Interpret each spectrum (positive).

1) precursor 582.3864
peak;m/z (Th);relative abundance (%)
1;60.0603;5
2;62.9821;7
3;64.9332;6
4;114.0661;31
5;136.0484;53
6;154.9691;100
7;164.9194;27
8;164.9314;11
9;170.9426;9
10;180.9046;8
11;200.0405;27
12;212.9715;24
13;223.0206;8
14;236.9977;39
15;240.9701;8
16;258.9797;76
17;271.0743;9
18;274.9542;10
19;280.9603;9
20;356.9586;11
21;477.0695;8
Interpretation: Unknown. Retention 20 s.

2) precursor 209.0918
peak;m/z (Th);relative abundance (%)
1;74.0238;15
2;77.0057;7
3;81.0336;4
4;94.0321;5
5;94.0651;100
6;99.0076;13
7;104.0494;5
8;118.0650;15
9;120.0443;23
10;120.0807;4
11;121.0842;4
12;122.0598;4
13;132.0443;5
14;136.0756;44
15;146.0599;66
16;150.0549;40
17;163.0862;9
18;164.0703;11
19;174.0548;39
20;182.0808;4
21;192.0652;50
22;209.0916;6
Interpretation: Putatively Kynurenine (C10H12N2O3, [M+H]+): Nc1ccccc1C(=O)CC(N)C(=O)O. Class: Organic oxygen compounds / Organooxygen compounds. Retention 28 s.
Assigned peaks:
74.0238 C2H4NO2+ (loss of C8H9NO)
94.0651 C6H8N+ (piece *c1ccccc1N)
99.0076 C4H3O3+ (loss of C6H10N2)
104.0494 C7H6N+ (loss of C3H7NO3)
118.0650 C8H8N+ (loss of C2H5NO3)
120.0443 C7H6NO+ (piece *C(=O)c1ccccc1N)
132.0443 C8H6NO+ (loss of C2H7NO2)
136.0756 C8H10NO+ (piece *CC(=O)c1ccccc1N)
146.0599 C9H8NO+ (loss of CH5NO2)
150.0549 C8H8NO2+ (loss of C2H5NO)
163.0862 C9H11N2O+ (loss of CH2O2)
164.0703 C9H10NO2+ (loss of CH3NO)
174.0548 C10H8NO2+ (loss of H2O + NH3)
192.0652 C10H10NO3+ (loss of NH3)
209.0916 precursor

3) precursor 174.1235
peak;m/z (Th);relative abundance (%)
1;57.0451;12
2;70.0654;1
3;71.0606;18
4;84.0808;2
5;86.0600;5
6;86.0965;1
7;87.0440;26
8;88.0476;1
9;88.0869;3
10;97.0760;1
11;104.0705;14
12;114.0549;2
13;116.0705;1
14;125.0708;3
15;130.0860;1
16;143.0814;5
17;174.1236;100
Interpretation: Composition C7H16N3O2+; not identified further. Likely class: Carboxylic acids and derivatives. Retention 22 s.
Assigned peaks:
57.0451 C2H5N2+ (loss of C5H11NO2)
70.0654 C4H8N+ (loss of C3H8N2O2)
71.0606 C3H7N2+ (loss of C4H9NO2)
84.0808 C5H10N+ (loss of C2H6N2O2)
86.0600 C4H8NO+ (loss of C3H8N2O)
87.0440 C4H7O2+ (loss of C3H9N3)
88.0869 C3H10N3+ (loss of C4H6O2)
104.0705 C4H10NO2+ (loss of C3H6N2)
114.0549 C5H8NO2+ (loss of C2H8N2)
125.0708 C6H9N2O+ (loss of CH7NO)
130.0860 C6H12NO2+ (loss of CH4N2)
143.0814 C6H11N2O2+ (loss of CH5N)
174.1236 precursor

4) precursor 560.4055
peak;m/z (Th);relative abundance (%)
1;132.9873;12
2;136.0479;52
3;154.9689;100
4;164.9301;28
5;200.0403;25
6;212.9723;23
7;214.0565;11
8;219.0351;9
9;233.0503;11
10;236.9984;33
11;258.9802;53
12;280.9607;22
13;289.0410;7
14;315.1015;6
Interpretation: Unknown. Retention 20 s.

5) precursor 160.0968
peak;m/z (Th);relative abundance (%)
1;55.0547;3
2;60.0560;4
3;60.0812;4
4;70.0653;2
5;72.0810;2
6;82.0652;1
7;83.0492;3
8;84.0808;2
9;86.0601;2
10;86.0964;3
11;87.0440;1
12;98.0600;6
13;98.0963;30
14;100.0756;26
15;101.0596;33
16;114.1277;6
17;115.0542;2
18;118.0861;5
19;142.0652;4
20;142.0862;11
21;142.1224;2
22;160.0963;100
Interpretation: Likely formula C7H13NO3 ([M+H]+, ion C7H14NO3+). Retention 25 s.
Assigned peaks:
55.0547 C4H7+ (loss of C3H7NO3)
60.0812 C3H10N+ (loss of C4H4O3)
70.0653 C4H8N+ (loss of C3H6O3)
72.0810 C4H10N+ (loss of C3H4O3)
82.0652 C5H8N+ (loss of C2H6O3)
83.0492 C5H7O+ (loss of C2H7NO2)
84.0808 C5H10N+ (loss of C2H4O3)
86.0601 C4H8NO+ (loss of C3H6O2)
86.0964 C5H12N+ (loss of C2H2O3)
87.0440 C4H7O2+ (loss of C3H7NO)
98.0600 C5H8NO+ (loss of C2H6O2)
98.0963 C6H12N+ (loss of CH2O3)
100.0756 C5H10NO+ (loss of C2H4O2)
101.0596 C5H9O2+ (loss of C2H5NO)
118.0861 C5H12NO2+ (loss of C2H2O)
142.0862 C7H12NO2+ (loss of H2O)
160.0963 precursor

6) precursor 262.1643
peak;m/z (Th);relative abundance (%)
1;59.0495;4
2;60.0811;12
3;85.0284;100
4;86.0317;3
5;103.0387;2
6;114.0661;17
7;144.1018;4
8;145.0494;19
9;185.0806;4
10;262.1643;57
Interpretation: acylcarnitine; CAR 5:0;O; C12H23NO5; [M+H]+. Retention 23 s.
Assigned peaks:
60.0811 C3H10N+
85.0284 C4H5O2+ (loss of C8H19NO3)
144.1018 C7H14NO2+ (loss of C5H10O3)
145.0494 C6H9O4+ (loss of C6H15NO)
262.1643 precursor

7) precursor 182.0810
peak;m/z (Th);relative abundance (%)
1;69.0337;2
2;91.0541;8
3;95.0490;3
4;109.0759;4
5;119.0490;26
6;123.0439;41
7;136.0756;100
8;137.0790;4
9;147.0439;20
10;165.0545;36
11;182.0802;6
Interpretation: Tyrosine, C9H11NO3, [M+H]+, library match (level 2). SMILES NC(Cc1ccc(O)cc1)C(=O)O. Belongs to Carboxylic acids and derivatives. Retention 20 s.
Assigned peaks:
91.0541 C7H7+ (loss of C2H5NO3)
95.0490 C6H7O+ (loss of C3H5NO2)
119.0490 C8H7O+ (loss of CH5NO2)
123.0439 C7H7O2+ (loss of C2H5NO)
136.0756 C8H10NO+ (loss of CH2O2)
147.0439 C9H7O2+ (loss of H2O + NH3)
165.0545 C9H9O3+ (loss of NH3)
182.0802 precursor

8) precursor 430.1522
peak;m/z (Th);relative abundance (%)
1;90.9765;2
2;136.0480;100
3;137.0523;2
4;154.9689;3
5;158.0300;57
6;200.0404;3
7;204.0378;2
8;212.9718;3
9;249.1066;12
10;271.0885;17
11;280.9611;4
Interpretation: No confident match or formula. Retention 19 s.

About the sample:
Species: Homo sapiens
Acquired on: Q Exactive
Run details: clinical group: no diabetes, overweight; material: urine; method: C18 RP-UHPLC, positive mode, Q Exactive
Data set: IIN - Seed Urine Data
MassIVE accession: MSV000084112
